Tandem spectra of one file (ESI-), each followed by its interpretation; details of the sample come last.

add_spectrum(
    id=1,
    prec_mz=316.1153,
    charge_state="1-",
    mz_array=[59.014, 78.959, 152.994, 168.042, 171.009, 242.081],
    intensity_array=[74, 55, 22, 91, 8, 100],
    label=["C2H3O2-", "O3P- metaphosphate", "", "C4H11NO4P-", "", "C7H17NO6P- (C3H6O2 lost)"]
)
[M+CH3COO]- of C8H20NO6P: Glycero-3-phosphocholine, C[N+](C)(C)CCOP(=O)([O-])OCC(O)CO. Estimated probability 0.99. Retention 6.2 min.
Chance of each structure for C8H20NO6P [M+CH3COO]-: 0.99 Glycero-3-phosphocholine, C[N+](C)(C)CCOP(=O)([O-])OCC(O)CO; 0.01 none of these

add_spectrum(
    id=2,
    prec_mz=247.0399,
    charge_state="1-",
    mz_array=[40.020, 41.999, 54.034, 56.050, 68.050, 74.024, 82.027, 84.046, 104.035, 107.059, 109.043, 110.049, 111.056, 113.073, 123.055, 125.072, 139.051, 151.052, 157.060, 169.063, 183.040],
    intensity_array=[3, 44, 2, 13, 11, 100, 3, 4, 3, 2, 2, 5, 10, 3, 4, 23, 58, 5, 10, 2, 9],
    label=["", "CNO-", "", "C3H6N-", "C4H6N-", "C2H4NO2-", "", "", "", "", "", "", "C5H7N2O-", "", "", "C6H9N2O-", "C6H7N2O2-", "C7H7N2O2- (CH4O3S lost)", "", "", "C7H7N2O4- (CH4OS lost)"]
)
Likely formula C8H12N2O5S ([M-H]-, ion C8H11N2O5S-). Estimated probability 0.99. Retention 6.2 min.

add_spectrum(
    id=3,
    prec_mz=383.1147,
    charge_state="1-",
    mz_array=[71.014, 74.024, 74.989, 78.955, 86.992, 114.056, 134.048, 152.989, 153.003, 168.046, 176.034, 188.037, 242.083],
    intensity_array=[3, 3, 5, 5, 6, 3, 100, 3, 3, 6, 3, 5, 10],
    label=["C3H3O2-", "", "", "", "C3H3OS-", "", "C5H4N5-", "", "", "", "C9H6NO3-", "", ""]
)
Tentative: S-adenosylhomocysteine (C14H20N6O5S, [M-H]-), Nc1ncnc2c1ncn2C1OC(CSCCC(N)C(=O)O)C(O)C1O, or a close isomer. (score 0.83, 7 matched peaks). Retention 6.3 min.

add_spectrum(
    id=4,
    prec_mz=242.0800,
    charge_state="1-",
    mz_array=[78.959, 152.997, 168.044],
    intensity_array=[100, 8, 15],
    label=["O3P-", "", "C4H11NO4P- (C3H6O2 lost)"]
)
Composition C7H17NO6P-; not identified further. Estimated probability 1.00. Retention 6.3 min.

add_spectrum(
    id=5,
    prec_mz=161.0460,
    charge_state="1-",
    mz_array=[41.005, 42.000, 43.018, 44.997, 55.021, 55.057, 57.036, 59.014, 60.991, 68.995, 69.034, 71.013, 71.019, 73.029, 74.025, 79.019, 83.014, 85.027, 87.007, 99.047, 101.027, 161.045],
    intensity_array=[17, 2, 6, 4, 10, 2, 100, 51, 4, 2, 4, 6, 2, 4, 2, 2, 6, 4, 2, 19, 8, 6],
    label=["", "", "C2H3O-", "CHO2-", "", "", "C3H5O-", "C2H3O2-", "", "", "C4H5O- (C2H4O4 lost)", "C3H3O2- (C3H6O3 lost)", "", "C3H5O2- (C3H4O3 lost)", "", "", "C4H3O2- (C2H6O3 lost)", "", "", "", "", "C6H9O5- (precursor)"]
)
Composition C6H9O5-; not identified further. Estimated probability 1.00. Retention 6.3 min.

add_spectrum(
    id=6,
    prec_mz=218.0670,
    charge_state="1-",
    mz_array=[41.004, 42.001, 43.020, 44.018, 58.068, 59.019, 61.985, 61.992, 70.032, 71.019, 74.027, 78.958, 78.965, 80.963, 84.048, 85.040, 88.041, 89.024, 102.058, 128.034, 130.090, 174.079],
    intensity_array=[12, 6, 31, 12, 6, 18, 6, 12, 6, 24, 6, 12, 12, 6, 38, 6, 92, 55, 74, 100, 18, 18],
    label=["C2HO-", "", "C2H3O-", "", "", "", "", "", "", "", "", "", "", "", "", "", "C3H6NO2-", "C3H5O3-", "", "C5H6NO3- (C3H6O3 lost)", "", ""]
)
Composition C8H12NO6-; not identified further. Estimated probability 1.00. Retention 6.4 min.

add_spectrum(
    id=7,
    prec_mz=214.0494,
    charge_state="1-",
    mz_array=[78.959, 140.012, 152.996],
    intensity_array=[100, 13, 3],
    label=["O3P-", "C2H7NO4P- (C3H6O2 lost)", ""]
)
Composition C5H13NO6P-; not identified further. Estimated probability 1.00. Retention 6.5 min.

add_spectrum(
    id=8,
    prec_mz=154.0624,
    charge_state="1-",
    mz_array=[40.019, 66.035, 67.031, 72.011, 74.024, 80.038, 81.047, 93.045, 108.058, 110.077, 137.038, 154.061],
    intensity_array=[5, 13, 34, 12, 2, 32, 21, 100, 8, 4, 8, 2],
    label=["", "C4H4N- (C2H4N2O2 lost)", "C3H3N2- (C3H5NO2 lost)", "", "C2H4NO2- glycinate", "", "C4H5N2- (C2H3NO2 lost)", "C5H5N2- (CH3NO2 lost)", "C5H6N3- (CH2O2 lost)", "", "", "C6H8N3O2- (precursor)"]
)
[M-H]- of histidine (C6H9N3O2); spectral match. NC(Cc1cnc[nH]1)C(=O)O. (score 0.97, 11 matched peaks). Retention 6.5 min.

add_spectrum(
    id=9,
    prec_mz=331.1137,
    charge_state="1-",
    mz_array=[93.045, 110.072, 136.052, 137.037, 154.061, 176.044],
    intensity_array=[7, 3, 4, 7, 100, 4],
    label=["C5H5N2-", "", "C6H6N3O-", "", "C6H8N3O2-", ""]
)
C6H9N3O2, seen as [2M+Na-2H]-. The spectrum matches histidine, NC(Cc1cnc[nH]1)C(=O)O (MSI level 2). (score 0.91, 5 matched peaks). Retention 6.5 min.

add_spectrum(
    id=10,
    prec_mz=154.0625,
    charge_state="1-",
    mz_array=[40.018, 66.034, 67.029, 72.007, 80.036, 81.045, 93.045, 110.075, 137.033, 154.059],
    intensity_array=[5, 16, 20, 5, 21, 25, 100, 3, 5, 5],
    label=["", "C4H4N- (C2H4N2O2 lost)", "C3H3N2- (C3H5NO2 lost)", "", "", "C4H5N2- (C2H3NO2 lost)", "C5H5N2- (CH3NO2 lost)", "", "", ""]
)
Putatively histidine (C6H9N3O2, [M-H]-): NC(Cc1cnc[nH]1)C(=O)O Possibly an in-source product of scan 9. Retention 6.5 min.

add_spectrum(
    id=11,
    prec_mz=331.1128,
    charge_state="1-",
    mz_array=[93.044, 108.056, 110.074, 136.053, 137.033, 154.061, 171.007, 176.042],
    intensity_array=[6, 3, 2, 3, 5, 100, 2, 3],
    label=["C3H6N2Na-", "", "", "", "C4H6N2NaO2-", "", "", ""]
)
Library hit: histidine; C6H9N3O2; [2M+Na-2H]-; NC(Cc1cnc[nH]1)C(=O)O. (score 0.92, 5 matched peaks). Retention 6.5 min.

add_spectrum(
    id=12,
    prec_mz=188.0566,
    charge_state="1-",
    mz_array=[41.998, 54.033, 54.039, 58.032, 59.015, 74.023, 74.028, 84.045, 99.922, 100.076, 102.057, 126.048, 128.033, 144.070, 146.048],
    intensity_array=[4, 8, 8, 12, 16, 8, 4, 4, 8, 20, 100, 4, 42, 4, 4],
    label=["CNO-", "", "", "", "C2H3O2-", "", "", "C4H6NO-", "", "C5H10NO- (C2O4 lost)", "C4H8NO2- (C3H2O3 lost)", "", "", "", ""]
)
Best ion formula, uncertain: C7H10NO5-. Another ion of the same compound would help confirm this. Estimated probability 0.72. Retention 6.5 min.

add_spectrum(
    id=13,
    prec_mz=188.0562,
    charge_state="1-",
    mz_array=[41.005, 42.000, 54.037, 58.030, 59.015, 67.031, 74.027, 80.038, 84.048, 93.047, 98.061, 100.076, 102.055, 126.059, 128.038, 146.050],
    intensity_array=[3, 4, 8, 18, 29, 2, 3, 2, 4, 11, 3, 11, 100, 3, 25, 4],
    label=["", "CNO- cyanate", "", "C2H4NO-", "C2H3O2- acetate or sugar cross-ring ion", "", "", "", "", "", "C5H8NO- (C2H2O4 lost)", "C5H10NO- (C2O4 lost)", "C4H8NO2- (C3H2O3 lost)", "", "", ""]
)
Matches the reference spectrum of N-acetyl-dl-glutamic acid. Formula C7H11NO5, ion [M-H]-, structure CC(=O)NC(CCC(=O)O)C(=O)O. Retention 6.6 min.

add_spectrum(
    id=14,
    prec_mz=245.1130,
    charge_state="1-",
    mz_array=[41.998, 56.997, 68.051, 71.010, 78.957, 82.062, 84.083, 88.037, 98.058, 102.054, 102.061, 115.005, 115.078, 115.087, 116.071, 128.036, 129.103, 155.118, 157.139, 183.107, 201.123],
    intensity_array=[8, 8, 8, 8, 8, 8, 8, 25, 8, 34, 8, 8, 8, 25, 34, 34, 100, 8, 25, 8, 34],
    label=["CNO-", "", "C4H6N-", "", "", "", "C5H10N-", "", "", "", "", "C4H3O4-", "", "C5H11N2O-", "C5H10NO2-", "C5H6NO3-", "C6H13N2O-", "C8H15N2O- (C2H2O4 lost)", "", "", "C9H17N2O3- (CO2 lost)"]
)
Likely formula C10H18N2O5 ([M-H]-, ion C10H17N2O5-). Likely class: Carboxylic acids and derivatives. Estimated probability 0.95. Retention 6.6 min.

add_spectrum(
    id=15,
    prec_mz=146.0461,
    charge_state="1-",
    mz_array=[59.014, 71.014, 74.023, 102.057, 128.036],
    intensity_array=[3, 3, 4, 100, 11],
    label=["C2H3O2- acetate or sugar cross-ring ion", "C3H3O2- (C2H5NO2 lost)", "", "C4H8NO2- (CO2 lost)", "C5H6NO3- (H2O lost)"]
)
[M-H]- of glutamic acid (C5H9NO4); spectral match. NC(CCC(=O)O)C(=O)O. Retention 6.6 min.

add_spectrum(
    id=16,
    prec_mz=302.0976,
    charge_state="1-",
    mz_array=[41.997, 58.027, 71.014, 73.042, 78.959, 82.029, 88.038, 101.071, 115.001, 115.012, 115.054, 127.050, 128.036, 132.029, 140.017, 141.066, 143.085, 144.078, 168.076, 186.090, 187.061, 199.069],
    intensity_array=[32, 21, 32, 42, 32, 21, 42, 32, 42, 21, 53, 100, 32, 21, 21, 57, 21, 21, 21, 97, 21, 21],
    label=["", "", "C3H3O2-", "", "", "C4H4NO-", "", "C4H9N2O-", "", "", "C9H7-", "C5H7N2O2-", "C5H6NO3-", "", "", "C6H9N2O2-", "", "C5H10N3O2-", "C7H10N3O2-", "", "C8H11O5-", ""]
)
Likely formula C11H17N3O7 ([M-H]-, ion C11H16N3O7-). Estimated probability 0.96. Retention 6.8 min.
Chance of each structure for C11H17N3O7 [M-H]-: 0.21 CC(=O)NC(CCC(N)=O)C(=O)NC(CC(=O)O)C(=O)O (in silico); 0.79 none of these

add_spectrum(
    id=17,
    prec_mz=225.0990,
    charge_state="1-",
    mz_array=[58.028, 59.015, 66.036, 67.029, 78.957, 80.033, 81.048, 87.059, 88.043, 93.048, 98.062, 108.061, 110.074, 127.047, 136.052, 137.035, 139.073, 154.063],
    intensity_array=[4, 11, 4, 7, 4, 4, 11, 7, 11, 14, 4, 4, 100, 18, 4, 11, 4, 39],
    label=["", "C2H3O2-", "", "C3H3N2-", "", "", "", "", "", "", "", "", "", "", "", "C6H5N2O2- (C3H8N2O lost)", "", "C6H8N3O2- (C3H5NO lost)"]
)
Composition C9H13N4O3-; not identified further. Estimated probability 1.00. Retention 6.8 min.

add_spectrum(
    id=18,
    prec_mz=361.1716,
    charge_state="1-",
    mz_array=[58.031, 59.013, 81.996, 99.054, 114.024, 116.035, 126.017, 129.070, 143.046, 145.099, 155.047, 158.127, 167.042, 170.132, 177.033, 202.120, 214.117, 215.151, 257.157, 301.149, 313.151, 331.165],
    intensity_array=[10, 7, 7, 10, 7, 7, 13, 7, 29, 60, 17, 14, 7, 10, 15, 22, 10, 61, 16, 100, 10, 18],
    label=["", "", "", "", "", "C4H6NO3-", "", "C10H9-", "C5H7N2O3-", "C6H13N2O2-", "C6H7N2O3-", "", "", "", "", "C8H16N3O3-", "", "C9H19N4O2-", "", "C12H21N4O5- (C2H4O2 lost)", "C13H21N4O5- (CH4O2 lost)", "C13H23N4O6- (CH2O lost)"]
)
Composition C14H25N4O7-; not identified further. Likely class: Polypeptides. Estimated probability 0.93. Retention 6.9 min.

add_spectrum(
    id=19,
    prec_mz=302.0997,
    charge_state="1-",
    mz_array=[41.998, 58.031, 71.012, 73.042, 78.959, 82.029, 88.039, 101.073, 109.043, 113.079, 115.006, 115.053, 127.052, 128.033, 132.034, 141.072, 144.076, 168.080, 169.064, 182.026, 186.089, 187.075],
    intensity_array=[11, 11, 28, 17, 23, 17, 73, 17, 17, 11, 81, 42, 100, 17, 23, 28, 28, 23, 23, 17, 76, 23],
    label=["CNO-", "", "", "", "", "C4H4NO-", "", "C4H9N2O-", "", "", "", "", "C5H7N2O2-", "", "", "", "C5H10N3O2-", "", "", "", "C7H12N3O3-", ""]
)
Likely formula C11H17N3O7 ([M-H]-, ion C11H16N3O7-). Estimated probability 0.98. Retention 6.9 min.
Chance of each structure for C11H17N3O7 [M-H]-: 0.21 CC(=O)NC(CCC(N)=O)C(=O)NC(CC(=O)O)C(=O)O (in silico); 0.79 none of these

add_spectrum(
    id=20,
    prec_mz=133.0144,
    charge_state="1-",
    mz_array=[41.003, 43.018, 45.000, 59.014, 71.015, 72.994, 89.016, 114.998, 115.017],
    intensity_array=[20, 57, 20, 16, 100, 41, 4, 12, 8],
    label=["C2HO- (C2H4O4 lost)", "C2H3O- (C2H2O4 lost)", "", "C2H3O2- acetate or sugar cross-ring ion", "C3H3O2- (CH2O3 lost)", "C2HO3- (C2H4O2 lost)", "", "", ""]
)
Level 2: Malic acid | C4H6O5 | [M-H]- | C(=O)(O)C(O)CC(=O)O. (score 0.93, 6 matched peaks). Retention 6.9 min.

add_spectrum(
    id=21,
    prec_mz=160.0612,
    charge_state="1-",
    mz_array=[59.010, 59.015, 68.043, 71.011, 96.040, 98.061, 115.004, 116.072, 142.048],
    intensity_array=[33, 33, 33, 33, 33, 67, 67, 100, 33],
    label=["", "C2H3O2-", "", "", "", "C5H8NO- (CH2O3 lost)", "C4H3O4- (C2H7N lost)", "C5H10NO2- (CO2 lost)", ""]
)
Composition C6H10NO4-; not identified further. Estimated probability 1.00. Retention 6.9 min.

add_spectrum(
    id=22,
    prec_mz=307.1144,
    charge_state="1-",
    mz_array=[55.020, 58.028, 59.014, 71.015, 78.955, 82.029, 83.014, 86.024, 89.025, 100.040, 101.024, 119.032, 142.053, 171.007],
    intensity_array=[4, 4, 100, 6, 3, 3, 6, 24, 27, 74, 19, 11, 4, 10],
    label=["C3H3O-", "", "C2H3O2-", "C3H3O2-", "", "", "C4H3O2-", "C3H4NO2-", "C3H5O3-", "C4H6NO2-", "C4H5O3-", "", "", ""]
)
Likely formula C11H20N2O8 ([M-H]-, ion C11H19N2O8-). Estimated probability 0.90. Retention 6.9 min.
Chance of each structure for C11H20N2O8 [M-H]-: 0.25 Tn Antigen, CC(=O)NC1C(OCC(N)C(=O)O)OC(CO)C(O)C1O; 0.75 none of these

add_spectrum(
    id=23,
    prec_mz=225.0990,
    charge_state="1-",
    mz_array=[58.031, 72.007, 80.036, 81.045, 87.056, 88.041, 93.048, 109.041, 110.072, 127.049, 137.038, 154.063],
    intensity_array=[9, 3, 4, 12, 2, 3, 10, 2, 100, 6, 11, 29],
    label=["C2H4NO-", "", "CH6NO3-", "C4H5N2-", "C3H7N2O-", "C3H6NO2-", "", "C5H5N2O-", "C5H8N3-", "", "", "C6H8N3O2- (C3H5NO lost)"]
)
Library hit: Carnosine; C9H14N4O3; [M-H]-; NCCC(O)=NC(Cc1cnc[nH]1)C(=O)O. A positional isomer or stereoisomer could give the same spectrum. Retention 6.9 min.

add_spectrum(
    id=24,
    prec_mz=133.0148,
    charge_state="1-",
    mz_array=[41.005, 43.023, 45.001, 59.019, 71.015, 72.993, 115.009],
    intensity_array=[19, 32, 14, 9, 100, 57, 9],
    label=["", "", "", "", "C3H3O2- (CH2O3 lost)", "C2HO3- (C2H4O2 lost)", ""]
)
Composition C4H5O5-; not identified further. Estimated probability 0.98. Retention 7.0 min.

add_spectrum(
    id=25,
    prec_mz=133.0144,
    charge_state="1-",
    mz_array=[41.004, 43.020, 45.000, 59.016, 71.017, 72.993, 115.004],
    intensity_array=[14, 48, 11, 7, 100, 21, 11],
    label=["C2HO- (C2H4O4 lost)", "C2H3O- (C2H2O4 lost)", "", "", "", "C2HO3- (C2H4O2 lost)", "C4H3O4- (H2O lost)"]
)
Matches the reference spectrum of Malic acid. Formula C4H6O5, ion [M-H]-, structure O=C(O)CC(O)C(=O)O. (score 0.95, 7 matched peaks). Retention 7.0 min.

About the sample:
Species: Homo sapiens
Instrument: ABI Sciex 6600 TripleTOF
Material: Cultured cells
Strain: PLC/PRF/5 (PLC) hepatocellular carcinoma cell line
Genotype: circLARP2 knockout
Sample: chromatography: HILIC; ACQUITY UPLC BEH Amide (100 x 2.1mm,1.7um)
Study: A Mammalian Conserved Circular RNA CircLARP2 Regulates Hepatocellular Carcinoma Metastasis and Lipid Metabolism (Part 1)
